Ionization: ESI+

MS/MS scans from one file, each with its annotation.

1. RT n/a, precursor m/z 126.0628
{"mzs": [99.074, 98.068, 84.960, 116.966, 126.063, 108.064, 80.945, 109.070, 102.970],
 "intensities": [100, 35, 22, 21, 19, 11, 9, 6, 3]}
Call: No annotation.

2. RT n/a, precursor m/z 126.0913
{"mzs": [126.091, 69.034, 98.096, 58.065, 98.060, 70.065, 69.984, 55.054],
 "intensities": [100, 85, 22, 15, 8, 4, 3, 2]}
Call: Composition C7H12NO+; not identified further.
Fragment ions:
- 58.065: C3H8N+ (loss of C4H4O)
- 69.034: C4H5O+ (loss of C3H7N)
- 70.065: C4H8N+ (loss of C3H4O)
- 98.060: C5H8NO+ (loss of C2H4)
- 98.096: C6H12N+ (loss of CO)
- 126.091: C7H12NO+ (precursor)

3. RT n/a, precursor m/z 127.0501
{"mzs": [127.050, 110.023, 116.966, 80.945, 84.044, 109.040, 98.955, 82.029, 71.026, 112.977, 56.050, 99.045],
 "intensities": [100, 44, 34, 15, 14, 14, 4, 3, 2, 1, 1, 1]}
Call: Ion C5H7N2O2+, likely [M+H]+ of C5H6N2O2; structure open.
Candidates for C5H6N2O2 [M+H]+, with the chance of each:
- 0.30 Thymine, Cc1cnc(O)nc1O
- 0.07 6-methyl-1H-pyrimidine-2,4-dione, Cc1cc(=O)[nH]c(=O)[nH]1
- 0.63 none of these
Fragment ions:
- 82.029: C4H4NO+ (loss of CH3NO)
- 84.044: C4H6NO+ (loss of HNCO)
- 109.040: C5H5N2O+ (loss of H2O)
- 110.023: C5H4NO2+ (loss of NH3)
- 127.050: C5H7N2O2+ (precursor)

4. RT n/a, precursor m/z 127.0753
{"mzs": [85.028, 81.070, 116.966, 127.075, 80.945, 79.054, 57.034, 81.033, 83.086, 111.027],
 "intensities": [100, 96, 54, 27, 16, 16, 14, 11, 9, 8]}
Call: Composition C7H11O2+; not identified further.
Fragment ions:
- 57.034: C3H5O+ (loss of C4H6O)
- 79.054: C6H7+ (loss of CH4O2)
- 81.033: C5H5O+ (loss of C2H6O)
- 81.070: C6H9+ (loss of CH2O2)
- 83.086: C6H11+ (loss of CO2)
- 85.028: C4H5O2+ (loss of C3H6)
- 127.075: C7H11O2+ (precursor)

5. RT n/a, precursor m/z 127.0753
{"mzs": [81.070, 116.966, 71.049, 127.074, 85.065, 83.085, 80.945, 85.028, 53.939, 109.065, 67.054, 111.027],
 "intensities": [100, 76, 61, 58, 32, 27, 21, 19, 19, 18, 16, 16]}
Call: Composition C7H11O2+; not identified further.
Fragment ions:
- 67.054: C5H7+ (loss of C2H4O2)
- 71.049: C4H7O+ (loss of C3H4O)
- 81.070: C6H9+ (loss of CH2O2)
- 83.085: C6H11+ (loss of CO2)
- 85.028: C4H5O2+ (loss of C3H6)
- 85.065: C5H9O+ (loss of C2H2O)
- 109.065: C7H9O+ (loss of H2O)
- 127.074: C7H11O2+ (precursor)

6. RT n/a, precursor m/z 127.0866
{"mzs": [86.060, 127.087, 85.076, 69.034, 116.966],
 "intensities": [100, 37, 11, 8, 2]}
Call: Composition C6H11N2O+; not identified further.
Fragment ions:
- 69.034: C4H5O+ (loss of C2H6N2)
- 85.076: C4H9N2+ (loss of C2H2O)
- 86.060: C4H8NO+ (loss of C2H3N)
- 127.087: C6H11N2O+ (precursor)

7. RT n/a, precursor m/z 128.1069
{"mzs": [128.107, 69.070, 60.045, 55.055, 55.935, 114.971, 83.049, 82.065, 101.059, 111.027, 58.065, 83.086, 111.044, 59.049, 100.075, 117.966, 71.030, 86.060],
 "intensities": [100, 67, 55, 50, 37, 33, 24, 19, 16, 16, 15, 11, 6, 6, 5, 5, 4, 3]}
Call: Composition C7H14NO+; not identified further.
Fragment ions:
- 55.055: C4H7+ (loss of C3H7NO)
- 58.065: C3H8N+ (loss of C4H6O)
- 59.049: C3H7O+ (loss of C4H7N)
- 60.045: C2H6NO+ (loss of C5H8)
- 69.070: C5H9+ (loss of C2H5NO)
- 82.065: C5H8N+ (loss of C2H6O)
- 83.049: C5H7O+ (loss of C2H7N)
- 83.086: C6H11+ (loss of CH3NO)
- 86.060: C4H8NO+ (loss of C3H6)
- 100.075: C5H10NO+ (loss of C2H4)
- 128.107: C7H14NO+ (precursor)

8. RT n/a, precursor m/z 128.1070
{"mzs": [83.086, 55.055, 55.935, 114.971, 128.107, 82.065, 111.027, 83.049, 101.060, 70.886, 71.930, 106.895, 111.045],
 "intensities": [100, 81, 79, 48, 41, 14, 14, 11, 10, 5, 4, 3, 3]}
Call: Composition C7H14NO+; not identified further.
Fragment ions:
- 55.055: C4H7+ (loss of C3H7NO)
- 82.065: C5H8N+ (loss of C2H6O)
- 83.049: C5H7O+ (loss of C2H7N)
- 83.086: C6H11+ (loss of CH3NO)
- 128.107: C7H14NO+ (precursor)

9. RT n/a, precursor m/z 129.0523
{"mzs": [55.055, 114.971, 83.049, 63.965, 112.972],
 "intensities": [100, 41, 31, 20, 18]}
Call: Unassigned.

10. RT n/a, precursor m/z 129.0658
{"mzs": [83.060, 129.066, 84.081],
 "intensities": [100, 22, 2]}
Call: Ion C5H9N2O2+, likely [M+H]+ of C5H8N2O2; structure open.
Fragment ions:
- 83.060: C4H7N2+ (loss of CH2O2)
- 129.066: C5H9N2O2+ (precursor)

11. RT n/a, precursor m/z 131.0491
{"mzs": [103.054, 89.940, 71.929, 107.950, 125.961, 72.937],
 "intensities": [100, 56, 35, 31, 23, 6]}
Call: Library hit: Cinnamic acid; C9H8O2; [M+H-H2O]+; O=C(O)C=Cc1ccccc1.
Fragment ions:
- 103.054: C8H7+ (loss of CO)

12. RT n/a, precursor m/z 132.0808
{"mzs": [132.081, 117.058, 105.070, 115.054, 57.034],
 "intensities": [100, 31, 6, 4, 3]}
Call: Composition C9H10N+; not identified further.
Fragment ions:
- 105.070: C8H9+ (loss of HCN)
- 115.054: C9H7+ (loss of NH3)
- 117.058: C8H7N+•
- 132.081: C9H10N+ (precursor)

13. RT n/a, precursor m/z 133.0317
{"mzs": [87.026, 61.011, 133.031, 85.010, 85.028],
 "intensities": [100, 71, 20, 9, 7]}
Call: Ion C5H9O2S+, likely [M+H]+ of C5H8O2S; structure open.
Candidates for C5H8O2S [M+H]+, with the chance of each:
- 0.42 3-methylsulfanyloxolan-2-one, CSC1CCOC1=O
- 0.58 none of these
Fragment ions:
- 61.011: C2H5S+ (loss of C3H4O2)
- 85.010: C4H5S+ (loss of CH4O2)
- 85.028: C4H5O2+ (loss of CH4S)
- 87.026: C4H7S+ (loss of CH2O2)
- 133.031: C5H9O2S+ (precursor)

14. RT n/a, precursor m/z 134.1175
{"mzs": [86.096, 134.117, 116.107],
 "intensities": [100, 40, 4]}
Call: Ion C6H16NO2+, likely [M+H]+ of C6H15NO2; structure open.
Fragment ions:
- 86.096: C5H12N+ (loss of CH4O2)
- 134.117: C6H16NO2+ (precursor)

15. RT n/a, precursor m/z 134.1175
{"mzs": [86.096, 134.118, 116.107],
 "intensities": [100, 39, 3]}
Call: Composition C6H16NO2+; not identified further. Class: Organonitrogen compounds.
Fragment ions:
- 86.096: C5H12N+ (loss of CH4O2)
- 134.118: C6H16NO2+ (precursor)

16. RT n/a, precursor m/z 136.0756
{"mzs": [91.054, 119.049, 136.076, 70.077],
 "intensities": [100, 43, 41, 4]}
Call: Composition C8H10NO+; not identified further.
Fragment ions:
- 91.054: C7H7+ (loss of CH3NO)
- 119.049: C8H7O+ (loss of NH3)
- 136.076: C8H10NO+ (precursor)

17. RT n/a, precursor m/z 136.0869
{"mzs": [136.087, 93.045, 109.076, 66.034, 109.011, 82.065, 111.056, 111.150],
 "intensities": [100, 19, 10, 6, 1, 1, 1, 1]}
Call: Ion C7H10N3+, likely [M+H]+ of C7H9N3; structure open.
Fragment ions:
- 66.034: C4H4N+ (loss of C3H6N2)
- 93.045: C5H5N2+ (loss of C2H5N)
- 109.076: C6H9N2+ (loss of HCN)
- 136.087: C7H10N3+ (precursor)

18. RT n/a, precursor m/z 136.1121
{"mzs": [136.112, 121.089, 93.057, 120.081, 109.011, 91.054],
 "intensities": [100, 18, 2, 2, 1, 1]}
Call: Composition C9H14N+; not identified further.
Fragment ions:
- 91.054: C7H7+ (loss of C2H7N)
- 93.057: C6H7N+•
- 120.081: C8H10N+ (loss of CH4)
- 121.089: C8H11N+•
- 136.112: C9H14N+ (precursor)

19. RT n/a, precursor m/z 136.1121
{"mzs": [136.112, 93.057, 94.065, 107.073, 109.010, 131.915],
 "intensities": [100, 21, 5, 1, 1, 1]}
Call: Composition C9H14N+; not identified further.
Fragment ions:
- 93.057: C6H7N+•
- 94.065: C6H8N+ (loss of C3H6)
- 136.112: C9H14N+ (precursor)

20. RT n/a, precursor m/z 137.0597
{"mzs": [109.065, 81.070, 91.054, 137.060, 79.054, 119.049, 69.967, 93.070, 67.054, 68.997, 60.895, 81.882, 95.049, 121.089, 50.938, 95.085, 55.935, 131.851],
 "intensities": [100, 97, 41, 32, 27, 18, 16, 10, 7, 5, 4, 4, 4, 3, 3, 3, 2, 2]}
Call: Composition C8H9O2+; not identified further.
Fragment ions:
- 67.054: C5H7+ (loss of C3H2O2)
- 68.997: C3HO2+ (loss of C5H8)
- 79.054: C6H7+ (loss of C2H2O2)
- 81.070: C6H9+ (loss of C2O2)
- 91.054: C7H7+ (loss of CH2O2)
- 93.070: C7H9+ (loss of CO2)
- 109.065: C7H9O+ (loss of CO)
- 119.049: C8H7O+ (loss of H2O)
- 137.060: C8H9O2+ (precursor)

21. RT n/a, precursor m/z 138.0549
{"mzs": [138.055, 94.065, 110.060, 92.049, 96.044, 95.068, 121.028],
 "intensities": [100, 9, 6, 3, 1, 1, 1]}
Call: Composition C7H8NO2+; not identified further.
Fragment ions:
- 92.049: C6H6N+ (loss of CH2O2)
- 94.065: C6H8N+ (loss of CO2)
- 96.044: C5H6NO+ (loss of C2H2O)
- 110.060: C6H8NO+ (loss of CO)
- 121.028: C7H5O2+ (loss of NH3)
- 138.055: C7H8NO2+ (precursor)

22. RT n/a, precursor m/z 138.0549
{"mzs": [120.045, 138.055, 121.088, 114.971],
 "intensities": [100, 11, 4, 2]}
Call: Composition C7H8NO2+; not identified further.
Fragment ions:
- 120.045: C7H6NO+ (loss of H2O)
- 138.055: C7H8NO2+ (precursor)

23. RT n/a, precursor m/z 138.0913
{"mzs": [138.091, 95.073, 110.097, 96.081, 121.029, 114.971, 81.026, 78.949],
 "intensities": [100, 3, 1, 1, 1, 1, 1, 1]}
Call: Composition C8H12NO+; not identified further.
Candidates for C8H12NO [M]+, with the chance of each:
- 0.07 Cc1cc[n+](C)c(C)c1O (in silico)
- 0.05 Cc1ccc(C=[N+](C)C)o1 (in silico)
- 0.05 1,2,6-trimethylpyridin-1-ium-3-ol, Cc1ccc(O)c(C)[n+]1C
- 0.83 none of these
Fragment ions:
- 96.081: C6H10N+ (loss of C2H2O)
- 110.097: C7H12N+ (loss of CO)
- 138.091: C8H12NO+ (precursor)

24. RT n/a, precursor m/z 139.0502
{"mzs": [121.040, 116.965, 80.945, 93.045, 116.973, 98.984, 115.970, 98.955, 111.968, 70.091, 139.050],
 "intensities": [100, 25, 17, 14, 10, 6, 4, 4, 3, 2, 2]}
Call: Ion C6H7N2O2+, likely [M+H]+ of C6H6N2O2; structure open.
Candidates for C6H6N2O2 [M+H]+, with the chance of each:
- 0.30 2-aminonicotinic acid, Nc1ncccc1C(=O)O
- 0.11 Urocanic acid, O=C(O)C=Cc1cnc[nH]1
- 0.59 none of these
Fragment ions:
- 93.045: C5H5N2+ (loss of CH2O2)
- 121.040: C6H5N2O+ (loss of H2O)
- 139.050: C6H7N2O2+ (precursor)

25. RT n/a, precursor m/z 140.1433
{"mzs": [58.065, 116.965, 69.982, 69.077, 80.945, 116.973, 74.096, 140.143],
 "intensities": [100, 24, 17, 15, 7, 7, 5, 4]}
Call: Composition C9H18N+; not identified further.
Candidates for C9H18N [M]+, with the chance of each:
- 0.05 1,1,4-trimethyl-2,3,6,7-tetrahydroazepin-1-ium, CC1=CCC[N+](C)(C)CC1
- 0.04 1,1,3,5-tetramethyl-3,6-dihydro-2H-pyridin-1-ium, CC1=CC(C)C[N+](C)(C)C1
- 0.03 CCC1=CCC[N+](C)(C)C1 (in silico)
- 0.88 none of these
Fragment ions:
- 58.065: C3H8N+ (loss of C6H10)
- 74.096: C4H12N+ (loss of C5H6)
- 140.143: C9H18N+ (precursor)

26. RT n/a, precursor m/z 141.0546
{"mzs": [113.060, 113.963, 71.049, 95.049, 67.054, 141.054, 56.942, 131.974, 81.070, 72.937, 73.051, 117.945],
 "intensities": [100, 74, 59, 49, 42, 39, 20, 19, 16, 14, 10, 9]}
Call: Composition C7H9O3+; not identified further.
Fragment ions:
- 67.054: C5H7+ (loss of C2H2O3)
- 71.049: C4H7O+ (loss of C3H2O2)
- 95.049: C6H7O+ (loss of CH2O2)
- 113.060: C6H9O2+ (loss of CO)
- 141.054: C7H9O3+ (precursor)

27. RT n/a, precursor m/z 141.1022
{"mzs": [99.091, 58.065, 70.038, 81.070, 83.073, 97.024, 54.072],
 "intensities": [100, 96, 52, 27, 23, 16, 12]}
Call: Composition C7H13N2O+; not identified further.
Fragment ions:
- 58.065: C3H8N+ (loss of C4H5NO)
- 81.070: C6H9+ (loss of CH4N2O)
- 99.091: C5H11N2+ (loss of C2H2O)

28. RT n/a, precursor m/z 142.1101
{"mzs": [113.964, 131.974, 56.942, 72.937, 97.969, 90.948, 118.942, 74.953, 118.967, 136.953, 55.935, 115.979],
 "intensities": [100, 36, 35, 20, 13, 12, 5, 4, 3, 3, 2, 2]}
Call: Unassigned.

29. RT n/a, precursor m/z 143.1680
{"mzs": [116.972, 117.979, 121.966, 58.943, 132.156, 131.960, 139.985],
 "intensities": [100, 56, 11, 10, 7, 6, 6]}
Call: No annotation.
